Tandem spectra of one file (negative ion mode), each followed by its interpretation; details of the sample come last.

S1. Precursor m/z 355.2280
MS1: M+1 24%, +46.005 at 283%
**Major (over 50%)** 355.2279 [C23H31O3- precursor]
**Moderate (10 to 50%)** 179.1069 [C11H15O2-] 298.1575 [C19H22O3-•] 337.2175 [C23H29O2-] 340.2045 [C22H28O3-•]
**Minor (up to 10%)** 163.1115 191.1067
Composition C23H31O3-; not identified further. Likely class: Benzene and substituted derivatives. Retention 3.4 min. Energy setting: 21.5.

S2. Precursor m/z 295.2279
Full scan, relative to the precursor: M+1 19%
**Major (over 50%)** 295.2277 [C18H31O3- precursor]
**Minor (up to 10%)** 171.1017 [C9H15O3-] 195.1383 [C12H19O2-] 238.0669 251.2014 [C16H27O2-] 277.2173 [C18H29O2-]
Composition C18H31O3-; not identified further. Likely class: Fatty Acyls. Retention 2.1 min. Energy setting: 21.5.

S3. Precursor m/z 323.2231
**Major (over 50%)** 305.2122 [C19H29O3-] 323.2240 [C19H31O4- precursor]
**Moderate (10 to 50%)** 174.9553 224.0004 225.0035 281.0664
**Minor (up to 10%)** 173.8679 181.9896 182.9928 280.0643
Composition C19H31O4-; not identified further. Retention 3.7 min. Energy setting: 21.5.

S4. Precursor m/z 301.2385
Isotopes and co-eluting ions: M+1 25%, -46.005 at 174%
**Major (over 50%)** 255.2330 [C16H31O2-]
**Moderate (10 to 50%)** 199.8499
**Minor (up to 10%)** 55.9423 80.9525 201.8657 215.8443
Composition C17H33O4-; not identified further. Likely class: Fatty Acyls. Retention 6.6 min. Energy setting: 21.5.

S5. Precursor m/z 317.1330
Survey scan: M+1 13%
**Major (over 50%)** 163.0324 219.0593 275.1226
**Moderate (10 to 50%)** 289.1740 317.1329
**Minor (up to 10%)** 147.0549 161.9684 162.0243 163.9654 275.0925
Not annotated. Retention 2.1 min. Energy setting: 21.5.

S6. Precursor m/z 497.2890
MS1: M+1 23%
**Major (over 50%)** 497.2885 [C23H46O9P- precursor]
**Moderate (10 to 50%)** 269.2484 [C17H33O2-]
**Minor (up to 10%)** 112.9842 152.9943 163.0323 227.0320 [C6H12O7P-]
LPG 17:0, C23H47O9P, [M-H]-; lysophosphatidylglycerol by its class-specific fragments. Retention 3.4 min. Energy setting: 21.5.

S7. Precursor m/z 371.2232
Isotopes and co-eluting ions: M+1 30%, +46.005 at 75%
**Major (over 50%)** 195.1020 [C11H15O3-] 371.2227 [C23H31O4- precursor]
**Moderate (10 to 50%)** 217.1230 [C14H17O2-] 327.2324 [C22H31O2-] 329.2127 [C21H29O3-] 353.2126 [C23H29O3-]
**Minor (up to 10%)** 153.0911 [C9H13O2-] 163.0334 163.1120 [C11H15O-] 177.0913 [C11H13O2-] 311.2021 [C21H27O2-] 313.1805 [C20H25O3-] 325.2170 [C22H29O2-] 343.2271 [C22H31O3-]
Composition C23H31O4-; not identified further. Retention 2.8 min. Energy setting: 21.5.

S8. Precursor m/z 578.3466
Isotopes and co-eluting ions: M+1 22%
**Major (over 50%)** 293.2487 [C19H33O2-] 518.3248 [C26H49NO7P-]
**Moderate (10 to 50%)** 163.0325
**Minor (up to 10%)** 70.9155 112.9841 164.0355
Fragments are those of a lysophosphatidylcholine. Mass fits LPC 19:2, C27H52NO7P, as [M+HCOO]-. Retention 2.7 min. Energy setting: 21.5.

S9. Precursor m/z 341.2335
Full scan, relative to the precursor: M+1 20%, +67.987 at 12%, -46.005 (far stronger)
**Major (over 50%)** 163.0325 295.2276 [C18H31O3-]
**Moderate (10 to 50%)** 129.0542 146.9219 149.9356 227.1283 [C12H19O4-]
**Minor (up to 10%)** 69.8904 75.0072 76.0889 89.9244 90.9321 192.9276 193.9258 206.8735 219.2246 238.0674 277.2152 297.2426 [C18H33O3-] 323.2190
Composition C19H33O5-; not identified further. Retention 2.1 min. Energy setting: 21.5.

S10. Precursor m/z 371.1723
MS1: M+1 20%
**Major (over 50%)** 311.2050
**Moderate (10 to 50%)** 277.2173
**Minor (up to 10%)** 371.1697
Not annotated. Retention 3.5 min. Energy setting: 21.5.

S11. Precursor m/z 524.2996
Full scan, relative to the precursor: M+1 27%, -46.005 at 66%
**Major (over 50%)** 255.2329 [C16H31O2-] 524.2992 [C24H47NO9P- precursor]
**Minor (up to 10%)** 163.0325 165.9781 255.2052 268.0588 [C8H15NO7P-] 464.2384 478.2565 [C22H41NO8P-]
Composition C24H47NO9P-; not identified further. Likely class: Glycerophospholipids. Retention 3.5 min. Energy setting: 21.5.

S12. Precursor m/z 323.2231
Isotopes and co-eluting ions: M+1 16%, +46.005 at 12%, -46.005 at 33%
**Major (over 50%)** 305.2124 [C19H29O3-]
**Moderate (10 to 50%)** 323.2230 [C19H31O4- precursor]
**Minor (up to 10%)** 174.9553 277.2165 [C18H29O2-]
Composition C19H31O4-; not identified further. Retention 4.3 min. Energy setting: 21.5.

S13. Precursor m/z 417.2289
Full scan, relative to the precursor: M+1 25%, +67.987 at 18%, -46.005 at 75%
**Major (over 50%)** 371.2230 [C23H31O4-]
**Moderate (10 to 50%)** 163.0327 217.1223
**Minor (up to 10%)** 112.9842 153.0914 [C9H13O2-] 195.1020 199.8503 245.0759
Composition C24H33O6-; not identified further. Retention 2.9 min. Energy setting: 21.5.

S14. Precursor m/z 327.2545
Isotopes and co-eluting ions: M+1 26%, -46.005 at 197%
**Major (over 50%)** 281.2487 [C18H33O2-]
**Moderate (10 to 50%)** 75.0071
**Minor (up to 10%)** 50.9080 162.0253 163.0310 164.0208 279.0277 327.2552 [C19H35O4- precursor]
Composition C19H35O4-; not identified further. Likely class: Fatty Acyls. Retention 7.1 min. Energy setting: 21.5.

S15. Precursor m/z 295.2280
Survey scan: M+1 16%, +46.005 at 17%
**Major (over 50%)** 295.2278 [C18H31O3- precursor]
**Minor (up to 10%)** 59.0122 127.9507 129.0541 171.1021 [C9H15O3-] 195.1384 [C12H19O2-] 230.9858 238.0664 238.1080 277.1810 277.2172 [C18H29O2-]
Composition C18H31O3-; not identified further. Retention 3.0 min. Energy setting: 21.5.

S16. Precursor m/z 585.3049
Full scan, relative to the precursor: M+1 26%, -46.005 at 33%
**Major (over 50%)** 585.3046 [C26H50O12P- precursor]
**Minor (up to 10%)** 65.0056 65.0354 79.9033 103.9822 112.9842 126.1453 129.1490 152.9949 [C3H6O5P-] 163.0325 195.8366 241.0115 [C6H10O8P-] 247.0543 269.2475 301.3353 315.0488 [C9H16O10P-] 405.2390 421.2328 437.9560
lysophosphatidylinositol; LPI 17:0; C26H51O12P; [M-H]-. Retention 3.0 min. Energy setting: 21.5.

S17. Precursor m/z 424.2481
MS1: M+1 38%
**Major (over 50%)** 163.0325 227.2012 [C14H27O2-] 424.2464 [C19H39NO7P- precursor]
**Moderate (10 to 50%)** 164.0363
**Minor (up to 10%)** 99.9242 116.8860 165.9776 196.0369 214.0479 224.2322 303.3470 316.8013 362.1540 378.1478
Lipid: LPE 14:0 (C19H40NO7P, [M-H]-). The spectrum gives chain length, not branching or attachment site. Retention 2.1 min. Energy setting: 21.5.

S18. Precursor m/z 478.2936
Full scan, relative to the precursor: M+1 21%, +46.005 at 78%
**Major (over 50%)** 281.2486 [C18H33O2-] 478.2942 [C23H45NO7P- precursor]
**Moderate (10 to 50%)** 196.0378 [C5H11NO5P-]
**Minor (up to 10%)** 163.0320
Fragments are those of a lysophosphatidylethanolamine. Mass fits LPE 18:1, C23H46NO7P, as [M-H]-. The chain is known only by its carbons and double bonds. Retention 3.3 min. Energy setting: 21.5.

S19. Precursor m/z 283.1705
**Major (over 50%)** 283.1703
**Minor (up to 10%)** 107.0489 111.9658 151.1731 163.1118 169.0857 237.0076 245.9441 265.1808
Not annotated. Retention 2.6 min. Energy setting: 21.5.

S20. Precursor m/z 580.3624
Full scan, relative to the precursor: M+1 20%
**Major (over 50%)** 295.2646 [C19H35O2-] 520.3400 [C26H51NO7P-]
**Minor (up to 10%)** 75.9556 94.9781 96.1231 97.9070 112.9842 115.9196 138.1241 158.9744 163.0321 221.7851 239.0336 242.0020 349.8870 534.9158
lysophosphatidylcholine; LPC 19:1; C27H54NO7P; [M+HCOO]-. Retention 3.8 min. Energy setting: 21.5.

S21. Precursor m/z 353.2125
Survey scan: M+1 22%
**Major (over 50%)** 353.2125 [C23H29O3- precursor]
**Minor (up to 10%)** 163.1138 [C11H15O-] 177.0917 [C11H13O2-]
Likely formula C23H30O3 ([M-H]-, ion C23H29O3-). Likely class: Benzene and substituted derivatives. Retention 3.4 min. Energy setting: 21.5.
Possible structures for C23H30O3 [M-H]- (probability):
- Cc1cc(Cc2cc(C)cc(C(C)(C)C=O)c2O)c(O)c(C(C)(C)C)c1 (in silico) (0.10)
- Cc1cc(C(C)(C)C)cc(Cc2cc(C(C)(C)C)cc(C=O)c2O)c1O (0.09)
- Cc1cc(Cc2cc(C=O)cc(C(C)(C)C)c2O)c(O)c(C(C)(C)C)c1 (in silico) (0.04)
- bis(3-tert-butyl-2-hydroxy-5-methylphenyl)methanone, Cc1cc(C(=O)c2cc(C)cc(C(C)(C)C)c2O)c(O)c(C(C)(C)C)c1 (0.03)
- none of these (0.74)

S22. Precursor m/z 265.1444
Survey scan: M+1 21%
**Major (over 50%)** 265.1452 [C15H21O4- precursor]
**Minor (up to 10%)** 148.0374 208.0737 [C11H12O4-•] 221.1548 [C14H21O2-] 237.1481
Likely formula C15H22O4 ([M-H]-, ion C15H21O4-). Retention 5.5 min. Energy setting: 21.5.

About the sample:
Source: Solanum lycopersicum
Acquired on: Thermo Q Exactive Plus Orbitrap
Material: roots
Treatment: control (no waterlogging)
Strain: Moneymaker
Method: C30 reversed phase, negative mode
Extract: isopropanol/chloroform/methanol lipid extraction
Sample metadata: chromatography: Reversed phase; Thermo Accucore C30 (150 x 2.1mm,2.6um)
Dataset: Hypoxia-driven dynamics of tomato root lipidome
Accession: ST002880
